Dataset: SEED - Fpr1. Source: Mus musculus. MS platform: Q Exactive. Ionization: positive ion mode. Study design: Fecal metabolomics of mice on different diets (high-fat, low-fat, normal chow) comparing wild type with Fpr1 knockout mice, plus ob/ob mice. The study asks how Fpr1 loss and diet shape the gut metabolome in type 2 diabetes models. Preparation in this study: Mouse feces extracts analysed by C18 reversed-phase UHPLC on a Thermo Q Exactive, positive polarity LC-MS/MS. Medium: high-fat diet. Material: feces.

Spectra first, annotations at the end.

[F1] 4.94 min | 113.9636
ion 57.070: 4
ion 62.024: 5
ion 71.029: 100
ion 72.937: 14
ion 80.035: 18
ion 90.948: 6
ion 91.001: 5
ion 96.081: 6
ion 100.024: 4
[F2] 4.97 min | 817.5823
ion 213.164: 5 <C16H21+>
ion 245.153: 5 <C16H21O2+>
ion 337.253: 6 <C24H33O+>
ion 355.263: 100 <C24H35O2+>
ion 356.267: 11
ion 373.274: 50 <C24H37O3+>
ion 374.277: 6
[F3] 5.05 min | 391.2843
ion 57.070: 9 <C4H9+>
ion 67.055: 4 <C5H7+>
ion 71.086: 16 <C5H11+>
ion 81.070: 8 <C6H9+>
ion 95.086: 7 <C7H11+>
ion 107.086: 9 <C8H11+>
ion 119.085: 6 <C9H11+>
ion 135.117: 8 <C10H15+>
ion 145.101: 7 <C11H13+>
ion 147.117: 10 <C11H15+>
ion 149.023: 100 <C8H5O3+>
ion 159.117: 12 <C12H15+>
ion 161.133: 11 <C12H17+>
ion 167.033: 8 <C8H7O4+>
ion 199.148: 7 <C15H19+>
ion 309.257: 8 <C23H33+>
ion 337.251: 13
ion 355.263: 73 <C24H35O2+>
ion 356.267: 10
ion 373.272: 17
[F4] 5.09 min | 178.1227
ion 58.066: 18 <C3H8N+>
ion 88.022: 5
ion 91.054: 13 <C7H7+>
ion 119.049: 48 <C8H7O+>
ion 128.951: 2
ion 146.962: 4
ion 155.974: 7
ion 178.123: 100 <precursor>
[F5] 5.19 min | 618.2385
ion 59.050: 18 <C3H7O+>
ion 117.091: 4 <C6H13O2+>
ion 148.004: 100
ion 395.257: 40
ion 484.250: 17 <C22H39NNaO9+>
ion 502.260: 17 <C25H42O8S+•>
ion 520.269: 20
ion 538.279: 8 <C26H45NNaO7S+>
[F6] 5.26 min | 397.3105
ion 67.055: 20 <C5H7+>
ion 81.070: 92 <C6H9+>
ion 91.054: 18 <C7H7+>
ion 93.070: 23 <C7H9+>
ion 95.086: 55 <C7H11+>
ion 97.101: 31 <C7H13+>
ion 105.070: 43 <C8H9+>
ion 107.086: 38 <C8H11+>
ion 109.101: 28 <C8H13+>
ion 121.101: 20 <C9H13+>
ion 131.085: 25 <C10H11+>
ion 133.101: 51 <C10H13+>
ion 135.117: 23 <C10H15+>
ion 145.101: 72 <C11H13+>
ion 147.117: 43 <C11H15+>
ion 159.117: 82 <C12H15+>
ion 161.133: 34 <C12H17+>
ion 173.133: 22 <C13H17+>
ion 185.132: 19 <C14H17+>
ion 213.163: 22 <C16H21+>
ion 357.279: 31 <C24H37O2+>
ion 397.310: 100 <precursor>
[F7] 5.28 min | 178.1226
ion 58.066: 16 <C3H8N+>
ion 88.022: 5
ion 91.054: 12 <C7H7+>
ion 119.049: 48 <C8H7O+>
ion 128.951: 4
ion 146.962: 2
ion 155.975: 11
ion 178.123: 100 <precursor>
[F8] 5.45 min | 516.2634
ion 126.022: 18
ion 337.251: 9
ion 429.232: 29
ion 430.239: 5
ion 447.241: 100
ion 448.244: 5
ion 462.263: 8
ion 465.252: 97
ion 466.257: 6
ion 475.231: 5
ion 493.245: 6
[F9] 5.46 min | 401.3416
ion 81.070: 29 <C6H9+>
ion 93.070: 13 <C7H9+>
ion 95.086: 26 <C7H11+>
ion 107.086: 14 <C8H11+>
ion 109.101: 38 <C8H13+>
ion 121.101: 15 <C9H13+>
ion 123.117: 11 <C9H15+>
ion 127.112: 34 <C8H15O+>
ion 133.101: 15 <C10H13+>
ion 135.117: 28 <C10H15+>
ion 145.102: 8 <C11H13+>
ion 147.117: 28 <C11H15+>
ion 159.117: 11 <C12H15+>
ion 161.132: 28 <C12H17+>
ion 189.164: 15 <C14H21+>
ion 201.163: 11 <C15H21+>
ion 215.180: 25 <C16H23+>
ion 232.928: 11
ion 365.322: 33 <C27H41+>
ion 383.330: 100 <C27H43O+>
ion 384.332: 9
ion 401.340: 9 <precursor>
[F10] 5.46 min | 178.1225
ion 58.066: 19 <C3H8N+>
ion 88.022: 6
ion 91.054: 13 <C7H7+>
ion 119.049: 57 <C8H7O+>
ion 128.951: 7
ion 155.974: 10
ion 178.123: 100 <precursor>
[F11] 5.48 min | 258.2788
ion 55.055: 7 <C4H7+>
ion 57.070: 14 <C4H9+>
ion 69.070: 33 <C5H9+>
ion 71.086: 7 <C5H11+>
ion 83.086: 30 <C6H11+>
ion 85.101: 6 <C6H13+>
ion 97.101: 42 <C7H13+>
ion 111.117: 9 <C8H15+>
ion 140.068: 13
ion 240.269: 100 <C16H34N+>
ion 241.272: 15
ion 258.280: 36 <precursor>
[F12] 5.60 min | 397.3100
ion 69.070: 23 <C5H9+>
ion 81.070: 23 <C6H9+>
ion 95.086: 26 <C7H11+>
ion 107.085: 30 <C8H11+>
ion 109.101: 38 <C8H13+>
ion 121.101: 17 <C9H13+>
ion 133.101: 14 <C10H13+>
ion 135.117: 15 <C10H15+>
ion 145.101: 25 <C11H13+>
ion 147.116: 26 <C11H15+>
ion 159.117: 17 <C12H15+>
ion 161.133: 22 <C12H17+>
ion 171.117: 14 <C13H15+>
ion 211.148: 15 <C16H19+>
ion 213.164: 13 <C16H21+>
ion 225.164: 13 <C17H21+>
ion 251.180: 16 <C19H23+>
ion 253.194: 29 <C19H25+>
ion 271.205: 13 <C19H27O+>
ion 361.289: 16 <C27H37+>
ion 379.300: 86 <C27H39O+>
ion 397.310: 100 <precursor>

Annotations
F1 (113.9636): No annotation.
F2 (817.5823): Composition C48H81O10+; not identified further. Likely class: Steroids and steroid derivatives.
Structure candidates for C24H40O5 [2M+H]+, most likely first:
- cholic acid, CC(CCC(=O)O)C1CCC2C3C(O)CC4CC(O)CCC4(C)C3CC(O)C12C 0.30
- not listed 0.70
F3 (391.2843): Composition C24H39O4+; not identified further.
F4 (178.1227): Composition C11H16NO+; not identified further.
Structure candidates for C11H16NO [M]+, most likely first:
- (3-formylphenyl)methyl-trimethylazanium, C[N+](C)(C)Cc1cccc(C=O)c1 0.34
- (2-formylphenyl)methyl-trimethylazanium, C[N+](C)(C)Cc1ccccc1C=O 0.27
- trimethyl(phenacyl)azanium, C[N+](C)(C)CC(=O)c1ccccc1 0.16
- (4-formylphenyl)methyl-trimethylazanium, C[N+](C)(C)Cc1ccc(C=O)cc1 0.04
- not listed 0.19
F5 (618.2385): C26H45NNaO10S2+; most likely C26H45NO10S2 as [M+Na]+. No structure assigned. Likely class: Steroids and steroid derivatives.
F6 (397.3105): Composition C27H41O2+; not identified further.
Structure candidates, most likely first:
- 3beta,7alpha-Dihydroxy-5-cholestenoate, CC(CCCC(C)C1CCC2C3C(O)C=C4CC(O)CCC4(C)C3CCC12C)C(=O)O as [M+H-2H2O]+ 0.22
- CC(CCCC(C)C1CCC2C3C=CC4=CC(O)CCC4(C)C3CCC12C)C(=O)O as [M+H-H2O]+ 0.04
- 3beta,4beta-dihydroxycholest-5-en-26-oate, CC(CCCC(C)C1CCC2C3CC=C4C(O)C(O)CCC4(C)C3CCC12C)C(=O)O as [M+H-2H2O]+ 0.04
- not listed 0.70
F7 (178.1226): Composition C11H16NO+; not identified further.
Structure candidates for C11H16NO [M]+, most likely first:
- trimethyl(phenacyl)azanium, C[N+](C)(C)CC(=O)c1ccccc1 0.23
- (3-formylphenyl)methyl-trimethylazanium, C[N+](C)(C)Cc1cccc(C=O)c1 0.18
- (2-formylphenyl)methyl-trimethylazanium, C[N+](C)(C)Cc1ccccc1C=O 0.17
- (4-formylphenyl)methyl-trimethylazanium, C[N+](C)(C)Cc1ccc(C=O)cc1 0.04
- not listed 0.38
F8 (516.2634): Not annotated.
F9 (401.3416): Composition C27H45O2+; not identified further. Likely class: Steroids and steroid derivatives.
F10 (178.1225): Composition C11H16NO+; not identified further.
Structure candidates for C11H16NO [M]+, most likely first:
- (3-formylphenyl)methyl-trimethylazanium, C[N+](C)(C)Cc1cccc(C=O)c1 0.34
- (2-formylphenyl)methyl-trimethylazanium, C[N+](C)(C)Cc1ccccc1C=O 0.27
- trimethyl(phenacyl)azanium, C[N+](C)(C)CC(=O)c1ccccc1 0.16
- (4-formylphenyl)methyl-trimethylazanium, C[N+](C)(C)Cc1ccc(C=O)cc1 0.04
- not listed 0.19
F11 (258.2788): C16H36NO+; most likely C16H35NO as [M+H]+. No structure assigned.
Structure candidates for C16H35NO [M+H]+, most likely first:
- 1-aminohexadecan-2-ol, CCCCCCCCCCCCCCC(O)CN 0.22
- CCCCCCCCCCCCC(O)CCCN (in silico) 0.03
- not listed 0.75
F12 (397.3100): Composition C27H41O2+; not identified further.
